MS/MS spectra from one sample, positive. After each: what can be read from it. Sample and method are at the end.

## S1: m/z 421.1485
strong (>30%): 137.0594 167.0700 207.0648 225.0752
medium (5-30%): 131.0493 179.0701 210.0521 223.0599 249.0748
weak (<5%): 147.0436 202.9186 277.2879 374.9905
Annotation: The ion is C21H25O9+. Retention time: 3.3 min.
Assigned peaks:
131.0493 = C9H7O+
137.0594 = C8H9O2+
147.0436 = C9H7O2+
167.0700 = C9H11O3+
179.0701 = C10H11O3+
207.0648 = C11H11O4+
210.0521 = C10H10O5+•
223.0599 = C11H11O5+ loss of C10H14O4
225.0752 = C11H13O5+ loss of C10H12O4
249.0748 = C13H13O5+ loss of C8H12O4

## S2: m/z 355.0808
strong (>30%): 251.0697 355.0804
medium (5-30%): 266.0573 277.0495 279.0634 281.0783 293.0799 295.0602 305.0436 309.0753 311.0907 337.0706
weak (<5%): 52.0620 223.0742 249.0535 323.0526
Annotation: The ion is C19H15O7+. Class: Arylnaphthalene lignans. Retention time: 3.4 min.
Assigned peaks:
223.0742 = C15H11O2+ loss of C4H4O5
249.0535 = C16H9O3+ loss of C3H6O4
251.0697 = C16H11O3+ loss of C3H4O4
266.0573 = C16H10O4+•
277.0495 = C17H9O4+ loss of C2H6O3
293.0799 = C18H13O4+ loss of CH2O3
295.0602 = C17H11O5+ loss of C2H4O2
309.0753 = C18H13O5+ loss of CH2O2
311.0907 = C18H15O5+ loss of CO2
337.0706 = C19H13O6+ loss of H2O
355.0804 = C19H15O7+ (precursor)

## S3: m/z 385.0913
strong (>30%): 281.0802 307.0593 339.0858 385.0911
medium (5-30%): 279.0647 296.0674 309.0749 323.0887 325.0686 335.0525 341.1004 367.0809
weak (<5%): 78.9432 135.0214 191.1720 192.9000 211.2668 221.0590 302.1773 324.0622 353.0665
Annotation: C20H17O8+; most likely C20H16O8 as [M+H]+. No structure assigned. Retention time: 3.4 min.
Assigned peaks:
221.0590 = C15H9O2+ loss of C5H8O6
279.0647 = C17H11O4+ loss of C3H6O4
281.0802 = C17H13O4+ loss of C3H4O4
296.0674 = C17H12O5+•
307.0593 = C18H11O5+ loss of C2H6O3
309.0749 = C18H13O5+ loss of C2H4O3
339.0858 = C19H15O6+ loss of CH2O2
367.0809 = C20H15O7+ loss of H2O
385.0911 = C20H17O8+ (precursor)

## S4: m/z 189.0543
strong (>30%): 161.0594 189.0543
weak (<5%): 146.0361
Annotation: The ion is C11H9O3+. Retention time: 3.5 min.
Assigned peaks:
161.0594 = C10H9O2+ loss of CO
189.0543 = C11H9O3+ (precursor)

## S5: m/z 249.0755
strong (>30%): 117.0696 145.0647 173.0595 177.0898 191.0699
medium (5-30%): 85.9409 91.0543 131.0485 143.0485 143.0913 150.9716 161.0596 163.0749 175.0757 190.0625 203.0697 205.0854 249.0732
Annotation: The ion is C13H13O5+. Retention time: 3.5 min.
Assigned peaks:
91.0543 = C7H7+ loss of C6H6O5
117.0696 = C9H9+ loss of C4H4O5
131.0485 = C9H7O+ loss of C4H6O4
143.0485 = C10H7O+ loss of C3H6O4
145.0647 = C10H9O+ loss of C3H4O4
161.0596 = C10H9O2+ loss of C3H4O3
163.0749 = C10H11O2+ loss of C3H2O3
173.0595 = C11H9O2+ loss of C2H4O3
175.0757 = C11H11O2+ loss of C2H2O3
177.0898 = C11H13O2+ loss of C2O3
190.0625 = C11H10O3+•
191.0699 = C11H11O3+ loss of C2H2O2
203.0697 = C12H11O3+ loss of CH2O2
205.0854 = C12H13O3+ loss of CO2
249.0732 = C13H13O5+ (precursor)

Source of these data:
Source given for the study: environmental samples
Mass spectrometer: Q Exactive
Method: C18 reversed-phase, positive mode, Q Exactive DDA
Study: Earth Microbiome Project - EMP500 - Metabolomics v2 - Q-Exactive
